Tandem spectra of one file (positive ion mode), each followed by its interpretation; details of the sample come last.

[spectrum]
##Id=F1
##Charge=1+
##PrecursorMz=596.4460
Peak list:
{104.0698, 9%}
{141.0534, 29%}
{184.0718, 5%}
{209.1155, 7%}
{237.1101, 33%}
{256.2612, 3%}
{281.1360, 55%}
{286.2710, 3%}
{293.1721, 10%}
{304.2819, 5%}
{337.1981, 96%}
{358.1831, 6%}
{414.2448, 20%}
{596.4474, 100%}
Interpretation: Ion C34H62NO7+; neutral C34H61NO7, RDBE 5; structure open. Retention time: 1232 s.
Peaks:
- m/z 596.4474 C34H62NO7+ (precursor)
- m/z 414.2448 C21H36NO7+ (C13H26 lost)
- m/z 358.1831 C17H28NO7+
- m/z 337.1981 C19H29O5+
- m/z 304.2819 C17H38NO3+
- m/z 293.1721 C17H25O4+
- m/z 281.1360 C15H21O5+
- m/z 237.1101 C13H17O4+
- m/z 209.1155 C12H17O3+
- m/z 141.0534 C7H9O3+
- m/z 104.0698 C4H10NO2+

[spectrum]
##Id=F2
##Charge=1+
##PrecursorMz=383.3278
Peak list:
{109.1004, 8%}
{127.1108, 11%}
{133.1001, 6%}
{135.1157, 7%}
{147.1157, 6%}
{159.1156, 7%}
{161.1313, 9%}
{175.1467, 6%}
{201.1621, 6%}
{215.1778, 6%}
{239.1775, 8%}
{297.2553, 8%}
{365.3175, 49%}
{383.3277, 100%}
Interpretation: The ion is C27H43O+. Class: Steroids and steroid derivatives. Estimated probability 0.99. Retention time: 1273 s.
Peaks:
- m/z 383.3277 C27H43O+ (precursor)
- m/z 365.3175 C27H41+ (H2O lost)
- m/z 297.2553 C22H33+ (C5H10O lost)
- m/z 239.1775 C18H23+ (C9H20O lost)
- m/z 215.1778 C16H23+ (C11H20O lost)
- m/z 201.1621 C15H21+ (C12H22O lost)
- m/z 175.1467 C13H19+
- m/z 161.1313 C12H17+
- m/z 159.1156 C12H15+
- m/z 147.1157 C11H15+
- m/z 135.1157 C10H15+
- m/z 133.1001 C10H13+
- m/z 127.1108 C8H15O+
- m/z 109.1004 C8H13+

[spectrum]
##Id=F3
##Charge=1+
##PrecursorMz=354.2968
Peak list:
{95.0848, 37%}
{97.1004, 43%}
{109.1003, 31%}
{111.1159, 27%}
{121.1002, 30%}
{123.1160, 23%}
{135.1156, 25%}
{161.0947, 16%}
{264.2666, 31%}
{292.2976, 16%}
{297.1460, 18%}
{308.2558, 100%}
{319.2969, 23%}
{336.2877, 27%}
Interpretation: C21H40NO3+; most likely C21H39NO3 as [M+H]+. No structure assigned. Estimated probability 0.73. Retention time: 1300 s.
Peaks:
- m/z 336.2877 C21H38NO2+ (H2O lost)
- m/z 308.2558 C19H34NO2+ (C2H6O lost)
- m/z 292.2976 C20H38N+ (CH2O3 lost)
- m/z 264.2666 C18H34N+ (C3H6O3 lost)
- m/z 161.0947 C11H13O+ (C10H27NO2 lost)
- m/z 135.1156 C10H15+
- m/z 123.1160 C9H15+
- m/z 121.1002 C9H13+
- m/z 111.1159 C8H15+
- m/z 109.1003 C8H13+
- m/z 97.1004 C7H13+
- m/z 95.0848 C7H11+

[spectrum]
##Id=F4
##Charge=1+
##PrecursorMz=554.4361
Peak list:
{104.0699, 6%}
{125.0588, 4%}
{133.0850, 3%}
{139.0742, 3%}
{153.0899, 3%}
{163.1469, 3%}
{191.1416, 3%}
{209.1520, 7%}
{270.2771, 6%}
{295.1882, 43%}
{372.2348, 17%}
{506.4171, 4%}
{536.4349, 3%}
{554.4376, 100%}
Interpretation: The ion is C32H60NO6+. Estimated probability 0.92. Retention time: 1301 s.
Peaks:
- m/z 554.4376 C32H60NO6+ (precursor)
- m/z 506.4171 C31H56NO4+ (CH4O2 lost)
- m/z 372.2348 C19H34NO6+ (C13H26 lost)
- m/z 295.1882 C17H27O4+
- m/z 270.2771 C17H36NO+
- m/z 209.1520 C13H21O2+
- m/z 191.1416 C13H19O+
- m/z 163.1469 C12H19+
- m/z 153.0899 C9H13O2+
- m/z 139.0742 C8H11O2+
- m/z 125.0588 C7H9O2+
- m/z 104.0699 C4H10NO2+

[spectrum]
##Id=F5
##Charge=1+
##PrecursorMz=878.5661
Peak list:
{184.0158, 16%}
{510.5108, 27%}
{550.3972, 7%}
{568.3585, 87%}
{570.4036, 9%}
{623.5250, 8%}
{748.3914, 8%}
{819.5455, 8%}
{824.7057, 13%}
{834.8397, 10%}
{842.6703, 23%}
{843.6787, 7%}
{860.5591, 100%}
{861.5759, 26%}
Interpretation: Unassigned. Retention time: 1516 s.

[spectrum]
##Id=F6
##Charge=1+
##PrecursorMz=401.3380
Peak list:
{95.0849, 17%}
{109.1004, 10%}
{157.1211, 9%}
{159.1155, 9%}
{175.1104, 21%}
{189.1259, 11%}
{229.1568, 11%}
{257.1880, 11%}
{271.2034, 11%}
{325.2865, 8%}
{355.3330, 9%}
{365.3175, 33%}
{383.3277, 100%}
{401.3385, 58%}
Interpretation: The ion is C27H45O2+. Class: Steroids and steroid derivatives. Estimated probability 0.99. Retention time: 1688 s.
Peaks:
- m/z 401.3385 C27H45O2+ (precursor)
- m/z 383.3277 C27H43O+ (H2O lost)
- m/z 365.3175 C27H41+ (2 H2O lost)
- m/z 355.3330 C26H43+ (CH2O2 lost)
- m/z 325.2865 C24H37+ (C3H8O2 lost)
- m/z 271.2034 C19H27O+ (C8H18O lost)
- m/z 257.1880 C18H25O+ (C9H20O lost)
- m/z 229.1568 C16H21O+ (C11H24O lost)
- m/z 189.1259 C13H17O+
- m/z 175.1104 C12H15O+
- m/z 159.1155 C12H15+
- m/z 157.1211 C9H17O2+
- m/z 109.1004 C8H13+
- m/z 95.0849 C7H11+

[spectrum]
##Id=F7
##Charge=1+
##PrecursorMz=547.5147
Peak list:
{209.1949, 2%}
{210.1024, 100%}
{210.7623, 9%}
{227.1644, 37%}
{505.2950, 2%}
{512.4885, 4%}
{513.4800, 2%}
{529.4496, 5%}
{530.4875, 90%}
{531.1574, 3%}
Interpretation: Best formula C35H66N2O2 as [M+H]+; not identified further. Retention time: 1767 s.
Peaks:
- m/z 530.4875 C35H64NO2+ (NH3 lost)
- m/z 227.1644 C16H21N+•

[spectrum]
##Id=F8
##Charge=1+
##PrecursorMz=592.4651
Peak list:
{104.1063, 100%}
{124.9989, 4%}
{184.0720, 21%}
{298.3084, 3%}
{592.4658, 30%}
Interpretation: [M+H]+ of LPC O-24:1, C32H66NO6P. Estimated probability 0.94. Retention time: 1831 s.
Peaks:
- m/z 592.4658 C32H67NO6P+ (precursor)
- m/z 184.0720 C5H15NO4P+
- m/z 104.1063 C5H14NO+

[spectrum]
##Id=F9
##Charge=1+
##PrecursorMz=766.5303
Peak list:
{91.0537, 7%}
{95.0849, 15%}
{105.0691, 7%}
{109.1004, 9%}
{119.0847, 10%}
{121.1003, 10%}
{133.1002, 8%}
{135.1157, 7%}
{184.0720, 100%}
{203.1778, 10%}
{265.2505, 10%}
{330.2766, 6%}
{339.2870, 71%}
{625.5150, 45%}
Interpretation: The ion is C43H77NO8P+. Class: Glycerophospholipids. Estimated probability 1.00. Retention time: 2390 s.
Peaks:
- m/z 625.5150 C41H69O4+ (C2H8NO4P lost)
- m/z 339.2870 C21H39O3+
- m/z 330.2766 C22H36NO+
- m/z 265.2505 C18H33O+
- m/z 203.1778 C15H23+
- m/z 184.0720 C5H15NO4P+
- m/z 135.1157 C10H15+
- m/z 133.1002 C10H13+
- m/z 121.1003 C9H13+
- m/z 119.0847 C9H11+
- m/z 109.1004 C8H13+
- m/z 105.0691 C8H9+
- m/z 95.0849 C7H11+
- m/z 91.0537 C7H7+

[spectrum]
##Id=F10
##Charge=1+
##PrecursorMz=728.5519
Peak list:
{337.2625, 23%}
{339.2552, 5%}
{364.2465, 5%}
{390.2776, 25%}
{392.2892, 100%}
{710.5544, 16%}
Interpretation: The ion is C41H79NO7P+. Class: Glycerophospholipids. Estimated probability 0.95. Retention time: 3001 s.
Peaks:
- m/z 392.2892 C20H43NO4P+
- m/z 390.2776 C27H36NO+
- m/z 364.2465 C21H34NO4+

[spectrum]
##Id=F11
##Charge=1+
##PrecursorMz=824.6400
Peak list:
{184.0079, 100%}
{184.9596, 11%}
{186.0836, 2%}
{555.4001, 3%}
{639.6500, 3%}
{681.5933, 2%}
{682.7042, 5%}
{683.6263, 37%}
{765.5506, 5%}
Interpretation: No confident match or formula. Retention time: 3093 s.

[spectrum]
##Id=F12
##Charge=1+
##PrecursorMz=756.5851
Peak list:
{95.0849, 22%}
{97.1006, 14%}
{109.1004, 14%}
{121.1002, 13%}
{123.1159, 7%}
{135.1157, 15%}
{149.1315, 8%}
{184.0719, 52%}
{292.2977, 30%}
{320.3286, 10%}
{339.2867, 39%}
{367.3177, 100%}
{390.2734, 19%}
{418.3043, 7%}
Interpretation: The ion is C43H83NO7P+. Class: Glycerophospholipids. Estimated probability 0.99. Retention time: 3164 s.
Peaks:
- m/z 418.3043 C22H45NO4P+
- m/z 390.2734 C20H41NO4P+
- m/z 367.3177 C23H43O3+
- m/z 339.2867 C21H39O3+
- m/z 320.3286 C22H42N+
- m/z 292.2977 C20H38N+
- m/z 184.0719 C5H15NO4P+
- m/z 149.1315 C11H17+
- m/z 135.1157 C10H15+
- m/z 123.1159 C9H15+
- m/z 121.1002 C9H13+
- m/z 109.1004 C8H13+
- m/z 97.1006 C7H13+
- m/z 95.0849 C7H11+

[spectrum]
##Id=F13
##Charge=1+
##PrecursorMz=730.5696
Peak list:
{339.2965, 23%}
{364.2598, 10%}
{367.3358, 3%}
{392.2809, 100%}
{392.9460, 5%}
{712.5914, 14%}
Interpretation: The ion is C41H81NO7P+. Class: Glycerophospholipids. Estimated probability 0.96. Retention time: 3231 s.

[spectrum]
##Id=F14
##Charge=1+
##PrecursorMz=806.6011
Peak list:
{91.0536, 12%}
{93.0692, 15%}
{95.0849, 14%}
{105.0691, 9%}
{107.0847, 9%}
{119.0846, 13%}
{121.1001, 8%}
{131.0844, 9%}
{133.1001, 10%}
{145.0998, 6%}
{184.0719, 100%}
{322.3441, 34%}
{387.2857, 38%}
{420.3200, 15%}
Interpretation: The ion is C47H85NO7P+. Class: Glycerophospholipids. Estimated probability 0.93. Retention time: 3243 s.
Peaks:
- m/z 420.3200 C22H47NO4P+
- m/z 387.2857 C25H39O3+
- m/z 322.3441 C22H44N+
- m/z 184.0719 C5H15NO4P+
- m/z 145.0998 C11H13+
- m/z 133.1001 C10H13+
- m/z 131.0844 C10H11+
- m/z 121.1001 C9H13+
- m/z 119.0846 C9H11+
- m/z 107.0847 C8H11+
- m/z 105.0691 C8H9+
- m/z 95.0849 C7H11+
- m/z 93.0692 C7H9+
- m/z 91.0536 C7H7+

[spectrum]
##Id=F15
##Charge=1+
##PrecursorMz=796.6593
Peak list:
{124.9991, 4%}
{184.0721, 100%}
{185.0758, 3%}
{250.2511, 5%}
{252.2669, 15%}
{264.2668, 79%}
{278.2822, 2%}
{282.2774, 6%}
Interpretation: [M+H]+ of HexCer 18:1;O2/23:1, C47H89NO8 (rule-based lipid annotation). Retention time: 3343 s.
Peaks:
- m/z 282.2774 C18H36NO+
- m/z 264.2668 C18H34N+
- m/z 252.2669 C17H34N+
- m/z 250.2511 C17H32N+

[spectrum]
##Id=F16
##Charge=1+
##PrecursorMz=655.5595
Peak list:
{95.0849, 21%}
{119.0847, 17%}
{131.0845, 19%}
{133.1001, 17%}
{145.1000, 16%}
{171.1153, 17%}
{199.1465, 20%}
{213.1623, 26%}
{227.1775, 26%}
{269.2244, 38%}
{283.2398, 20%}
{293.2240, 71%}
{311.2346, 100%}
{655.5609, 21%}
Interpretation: The ion is C43H75O4+. Class: Glycerolipids. Estimated probability 0.99. Retention time: 3386 s.
Peaks:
- m/z 655.5609 C43H75O4+ (precursor)
- m/z 311.2346 C22H31O+
- m/z 293.2240 C22H29+
- m/z 283.2398 C21H31+
- m/z 269.2244 C20H29+
- m/z 227.1775 C17H23+
- m/z 213.1623 C16H21+
- m/z 199.1465 C15H19+
- m/z 171.1153 C13H15+
- m/z 145.1000 C11H13+
- m/z 133.1001 C10H13+
- m/z 131.0845 C10H11+
- m/z 119.0847 C9H11+
- m/z 95.0849 C7H11+

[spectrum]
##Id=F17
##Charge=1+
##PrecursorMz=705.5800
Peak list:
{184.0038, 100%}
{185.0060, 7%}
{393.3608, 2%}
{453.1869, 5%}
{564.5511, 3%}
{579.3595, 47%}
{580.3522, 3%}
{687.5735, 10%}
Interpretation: No confident match or formula. Retention time: 3503 s.

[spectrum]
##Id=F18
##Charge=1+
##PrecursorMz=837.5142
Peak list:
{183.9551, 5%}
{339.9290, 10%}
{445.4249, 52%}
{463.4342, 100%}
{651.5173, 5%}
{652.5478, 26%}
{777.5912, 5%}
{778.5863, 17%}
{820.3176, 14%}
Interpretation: No confident match or formula. Retention time: 3864 s.

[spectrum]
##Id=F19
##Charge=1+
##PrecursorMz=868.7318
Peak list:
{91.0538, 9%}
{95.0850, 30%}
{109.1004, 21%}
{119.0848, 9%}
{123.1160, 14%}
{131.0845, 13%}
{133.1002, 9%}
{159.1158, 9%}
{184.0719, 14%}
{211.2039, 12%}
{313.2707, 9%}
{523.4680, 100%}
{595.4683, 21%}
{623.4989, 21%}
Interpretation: Level 3: TG 52:6 | C55H94O6 | [M+NH4]+. Retention time: 3925 s.
Peaks:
- m/z 623.4989 C41H67O4+
- m/z 595.4683 C39H63O4+
- m/z 523.4680 C33H63O4+
- m/z 313.2707 C19H37O3+
- m/z 211.2039 C14H27O+
- m/z 159.1158 C12H15+
- m/z 133.1002 C10H13+
- m/z 131.0845 C10H11+
- m/z 123.1160 C9H15+
- m/z 119.0848 C9H11+
- m/z 109.1004 C8H13+
- m/z 95.0850 C7H11+
- m/z 91.0538 C7H7+

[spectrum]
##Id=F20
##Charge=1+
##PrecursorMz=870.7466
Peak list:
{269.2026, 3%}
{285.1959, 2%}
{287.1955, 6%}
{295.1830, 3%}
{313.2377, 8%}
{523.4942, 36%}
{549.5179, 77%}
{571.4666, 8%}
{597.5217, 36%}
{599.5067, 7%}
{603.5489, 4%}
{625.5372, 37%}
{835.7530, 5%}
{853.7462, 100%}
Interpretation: The ion is C55H100NO6+. Estimated probability 0.91. Retention time: 3954 s.
Peaks:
- m/z 853.7462 C55H99NO5+•
- m/z 625.5372 C38H73O6+
- m/z 603.5489 C36H75O6+
- m/z 597.5217 C40H69O3+
- m/z 571.4666 C37H63O4+
- m/z 549.5179 C36H69O3+

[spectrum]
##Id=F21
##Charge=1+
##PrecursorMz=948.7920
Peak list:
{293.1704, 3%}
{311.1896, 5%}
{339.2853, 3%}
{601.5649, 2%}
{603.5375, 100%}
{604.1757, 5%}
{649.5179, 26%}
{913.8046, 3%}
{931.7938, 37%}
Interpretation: The ion is C61H106NO6+. Class: Glycerolipids. Estimated probability 0.97. Retention time: 3999 s.
Peaks:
- m/z 931.7938 C61H105NO5+•

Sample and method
Organism: Homo sapiens
Mass spectrometer: LTQ Orbitrap Velos
Preparation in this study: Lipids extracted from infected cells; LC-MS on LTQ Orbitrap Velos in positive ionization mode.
Sample metadata: material: cells; strain: 2B4; method: lipidomics, positive ionization, LTQ Orbitrap Velos; time: 72 h post-infection; dose: MOI 5; treatment: mock infection
Project: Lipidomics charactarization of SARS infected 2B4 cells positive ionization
Keywords: proteomics
